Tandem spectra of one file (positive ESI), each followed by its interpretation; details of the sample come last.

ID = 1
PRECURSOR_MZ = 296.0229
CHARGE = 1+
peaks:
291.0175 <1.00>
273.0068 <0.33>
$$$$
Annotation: No annotation. Eluted at 290 s.

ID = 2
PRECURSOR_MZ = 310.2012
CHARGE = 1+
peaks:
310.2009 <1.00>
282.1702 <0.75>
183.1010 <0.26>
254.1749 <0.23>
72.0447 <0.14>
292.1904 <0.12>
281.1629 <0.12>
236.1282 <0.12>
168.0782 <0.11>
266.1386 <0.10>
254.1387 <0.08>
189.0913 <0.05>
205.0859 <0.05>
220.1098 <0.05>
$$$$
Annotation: Composition C17H28NO4+; not identified further. Estimated probability 0.98. Eluted at 301 s.
Assigned peaks: 72.0447: C3H6NO+ | 168.0782: C9H12O3+• | 183.1010: C10H15O3+ (loss of C7H13NO) | 236.1282: C13H18NO3+ (loss of C4H10O) | 254.1387: C13H20NO4+ (loss of C4H8) | 254.1749: C14H24NO3+ (loss of C3H4O) | 266.1386: C14H20NO4+ (loss of C3H8) | 281.1629: C15H23NO4+• | 282.1702: C15H24NO4+ (loss of C2H4) | 292.1904: C17H26NO3+ (loss of H2O) | 310.2009: C17H28NO4+ precursor

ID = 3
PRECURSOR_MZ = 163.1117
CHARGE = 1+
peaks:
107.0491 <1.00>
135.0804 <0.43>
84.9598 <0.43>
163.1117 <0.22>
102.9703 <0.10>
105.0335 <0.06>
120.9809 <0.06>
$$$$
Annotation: Composition C11H15O+; not identified further. Estimated probability 0.99. Eluted at 301 s.
Assigned peaks: 105.0335: C7H5O+ (loss of C4H10) | 107.0491: C7H7O+ (loss of C4H8) | 135.0804: C9H11O+ (loss of C2H4) | 163.1117: C11H15O+ precursor

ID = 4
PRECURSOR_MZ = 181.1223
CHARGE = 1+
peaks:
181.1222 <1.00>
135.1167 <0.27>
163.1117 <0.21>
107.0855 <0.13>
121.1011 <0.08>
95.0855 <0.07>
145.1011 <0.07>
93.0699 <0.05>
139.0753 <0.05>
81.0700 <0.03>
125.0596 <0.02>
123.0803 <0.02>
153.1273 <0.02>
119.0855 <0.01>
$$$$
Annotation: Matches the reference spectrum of Dihydroactinidiolide. Formula C11H16O2, ion [M+H]+, structure C12=CC(=O)OC1(C)CCCC2(C)C. Eluted at 312 s.
Assigned peaks: 81.0700: C6H9+ (loss of C5H8O2) | 93.0699: C7H9+ (loss of C4H8O2) | 95.0855: C7H11+ (loss of C4H6O2) | 107.0855: C8H11+ (loss of C3H6O2) | 119.0855: C9H11+ (loss of C2H6O2) | 121.1011: C9H13+ (loss of C2H4O2) | 123.0803: C8H11O+ (loss of C3H6O) | 125.0596: C7H9O2+ (loss of C4H8) | 135.1167: C10H15+ (loss of CH2O2) | 139.0753: C8H11O2+ (loss of C3H6) | 145.1011: C11H13+ (loss of 2 H2O) | 153.1273: C10H17O+ (loss of CO) | 163.1117: C11H15O+ (loss of H2O) | 181.1222: C11H17O2+ precursor

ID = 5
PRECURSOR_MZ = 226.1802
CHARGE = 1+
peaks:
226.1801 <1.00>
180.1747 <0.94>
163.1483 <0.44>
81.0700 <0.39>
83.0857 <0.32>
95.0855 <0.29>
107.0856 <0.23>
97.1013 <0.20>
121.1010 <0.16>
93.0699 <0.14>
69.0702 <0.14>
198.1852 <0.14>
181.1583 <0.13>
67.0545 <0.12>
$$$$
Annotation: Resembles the [M+H-H2O]+ spectrum of FA 13:1;O2 (m/z 227.1642); the precursor differs by +HN -O. Ion formula C13H24NO2+. Suggests O replaced by NH (such as acid to amide). The formula is firmer than the structure. Eluted at 313 s.
Assigned peaks: 67.0545: C5H7+ (loss of C8H17NO2) | 69.0702: C5H9+ (loss of C8H15NO2) | 81.0700: C6H9+ (loss of C7H15NO2) | 83.0857: C6H11+ (loss of C7H13NO2) | 93.0699: C7H9+ (loss of C6H15NO2) | 95.0855: C7H11+ (loss of C6H13NO2) | 97.1013: C7H13+ (loss of C6H11NO2) | 107.0856: C8H11+ (loss of C5H13NO2) | 121.1010: C9H13+ (loss of C4H11NO2) | 163.1483: C12H19+ (loss of CH5NO2) | 180.1747: C12H22N+ (loss of CH2O2) | 181.1583: C12H21O+ (loss of CH3NO) | 226.1801: C13H24NO2+ precursor

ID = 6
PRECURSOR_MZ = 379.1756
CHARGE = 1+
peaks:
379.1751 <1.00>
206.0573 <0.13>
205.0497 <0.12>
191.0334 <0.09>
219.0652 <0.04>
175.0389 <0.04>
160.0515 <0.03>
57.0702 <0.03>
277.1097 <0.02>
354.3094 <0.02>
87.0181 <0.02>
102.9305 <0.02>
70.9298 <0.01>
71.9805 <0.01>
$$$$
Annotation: Level 2: [1,3-dihydroxy-1-(7-methoxy-2-oxochromen-6-yl)-3-methylbutan-2-yl] 3-methylbutanoate | C20H26O7 | [M+H]+ | c1c(C(O)C(OC(=O)CC(C)C)C(C)(C)O)c(OC)cc2oc(=O)ccc12 Stereochemistry is not determined. Class: Phenylpropanoids and polyketides > Coumarins and derivatives. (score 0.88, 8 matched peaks). Eluted at 317 s.
Assigned peaks: 57.0702: C4H9+ from *CC(C)C | 160.0515: C10H8O2+• | 175.0389: C10H7O3+ from *c1cc2ccc(=O)oc2cc1OC | 191.0334: C10H7O4+ (loss of C10H20O3) | 205.0497: C11H9O4+ from *C(O)c1cc2ccc(=O)oc2cc1OC | 206.0573: C11H10O4+• | 219.0652: C12H11O4+ (loss of C8H16O3) | 379.1751: C20H27O7+ precursor

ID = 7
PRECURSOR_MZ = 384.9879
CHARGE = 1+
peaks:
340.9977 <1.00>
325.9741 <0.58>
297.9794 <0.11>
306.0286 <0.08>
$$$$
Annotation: Ion C16H11Cl2O7+, likely [M+H]+ of C16H10Cl2O7; structure open. Estimated probability 0.97. Eluted at 356 s.
Candidates for C16H10Cl2O7 [M+H]+, with the chance of each: Erdin, COC1=CC(=O)C=C(C(=O)O)C12Oc1c(Cl)c(C)c(Cl)c(O)c1C2=O, p=0.11 | COC(=O)C1=CC(=O)C=C(OC)C12Oc1c(Cl)cc(Cl)c(O)c1C2=O (in silico), p=0.03 | not listed, p=0.86
Assigned peaks: 297.9794: C13H8Cl2O4+• | 325.9741: C14H8Cl2O5+• | 340.9977: C15H11Cl2O5+ (loss of CO2)

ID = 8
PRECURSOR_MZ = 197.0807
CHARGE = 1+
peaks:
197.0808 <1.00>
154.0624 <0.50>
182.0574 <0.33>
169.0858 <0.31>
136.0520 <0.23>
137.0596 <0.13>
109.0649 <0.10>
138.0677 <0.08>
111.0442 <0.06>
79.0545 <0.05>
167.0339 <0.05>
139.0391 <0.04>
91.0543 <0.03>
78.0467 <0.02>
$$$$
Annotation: Ion C10H13O4+, likely [M+H]+ of C10H12O4; structure open. Estimated probability 0.98. Eluted at 358 s.
Assigned peaks: 79.0545: C6H7+ (loss of C4H6O4) | 91.0543: C7H7+ (loss of C3H6O4) | 109.0649: C7H9O+ (loss of C3H4O3) | 111.0442: C6H7O2+ (loss of C4H6O2) | 136.0520: C8H8O2+• | 137.0596: C8H9O2+ (loss of C2H4O2) | 138.0677: C8H10O2+• | 139.0391: C7H7O3+ (loss of C3H6O) | 154.0624: C8H10O3+• | 167.0339: C8H7O4+ (loss of C2H6) | 169.0858: C9H13O3+ (loss of CO) | 182.0574: C9H10O4+• | 197.0808: C10H13O4+ precursor

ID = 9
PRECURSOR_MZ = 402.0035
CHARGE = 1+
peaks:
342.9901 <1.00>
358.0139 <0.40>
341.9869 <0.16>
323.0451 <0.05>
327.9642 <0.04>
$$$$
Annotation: Not annotated. Eluted at 361 s.

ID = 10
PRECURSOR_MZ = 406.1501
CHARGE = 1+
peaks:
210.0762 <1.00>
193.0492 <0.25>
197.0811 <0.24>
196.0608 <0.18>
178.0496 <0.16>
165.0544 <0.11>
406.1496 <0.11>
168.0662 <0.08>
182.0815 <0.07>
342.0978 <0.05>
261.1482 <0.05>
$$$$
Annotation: Tentative composition C20H24NO8+. Estimated probability 0.78. Eluted at 369 s.
Assigned peaks: 165.0544: C9H9O3+ | 168.0662: C8H10NO3+ | 178.0496: C9H8NO3+ | 182.0815: C9H12NO3+ | 193.0492: C10H9O4+ | 196.0608: C9H10NO4+ | 197.0811: C10H13O4+ | 210.0762: C10H12NO4+ (loss of C10H12O4) | 261.1482: C16H21O3+ (loss of C4H3NO5) | 342.0978: C18H16NO6+ (loss of C2H8O2) | 406.1496: C20H24NO8+ precursor

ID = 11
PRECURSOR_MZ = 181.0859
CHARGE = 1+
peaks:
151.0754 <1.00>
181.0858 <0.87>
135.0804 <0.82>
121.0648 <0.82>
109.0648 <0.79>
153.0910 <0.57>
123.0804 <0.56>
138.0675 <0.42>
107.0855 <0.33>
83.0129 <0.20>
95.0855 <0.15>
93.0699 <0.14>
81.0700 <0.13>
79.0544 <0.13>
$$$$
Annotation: Composition C10H13O3+; not identified further. Estimated probability 0.99. Eluted at 372 s.
Assigned peaks: 79.0544: C6H7+ (loss of C4H6O3) | 81.0700: C6H9+ (loss of C4H4O3) | 83.0129: C4H3O2+ (loss of C6H10O) | 93.0699: C7H9+ (loss of C3H4O3) | 95.0855: C7H11+ (loss of C3H2O3) | 107.0855: C8H11+ (loss of C2H2O3) | 109.0648: C7H9O+ (loss of C3H4O2) | 121.0648: C8H9O+ (loss of C2H4O2) | 123.0804: C8H11O+ (loss of C2H2O2) | 135.0804: C9H11O+ (loss of CH2O2) | 138.0675: C8H10O2+• | 151.0754: C9H11O2+ (loss of CH2O) | 153.0910: C9H13O2+ (loss of CO) | 181.0858: C10H13O3+ precursor

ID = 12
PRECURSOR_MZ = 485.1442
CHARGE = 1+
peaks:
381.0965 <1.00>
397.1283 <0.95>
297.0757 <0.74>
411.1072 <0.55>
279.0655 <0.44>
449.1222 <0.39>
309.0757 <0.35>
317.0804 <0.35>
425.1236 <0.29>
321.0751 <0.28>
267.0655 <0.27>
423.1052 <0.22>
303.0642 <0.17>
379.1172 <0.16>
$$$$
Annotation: Composition C25H25O10+; not identified further. Estimated probability 0.99. Eluted at 373 s.
Assigned peaks: 267.0655: C16H11O4+ | 279.0655: C17H11O4+ | 297.0757: C17H13O5+ (loss of C8H12O5) | 303.0642: C19H11O4+ (loss of C6H14O6) | 309.0757: C18H13O5+ (loss of C7H12O5) | 317.0804: C20H13O4+ (loss of C5H12O6) | 321.0751: C19H13O5+ (loss of C6H12O5) | 379.1172: C22H19O6+ (loss of C3H6O4) | 381.0965: C21H17O7+ (loss of C4H8O3) | 397.1283: C22H21O7+ (loss of C3H4O3) | 411.1072: C22H19O8+ (loss of C3H6O2) | 425.1236: C23H21O8+ (loss of C2H4O2) | 449.1222: C25H21O8+ (loss of 2 H2O)

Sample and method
Instrument: Q Exactive
Preparation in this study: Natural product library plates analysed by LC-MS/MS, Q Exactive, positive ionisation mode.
Run details: method: Q Exactive, positive mode; material: natural product library plate
Data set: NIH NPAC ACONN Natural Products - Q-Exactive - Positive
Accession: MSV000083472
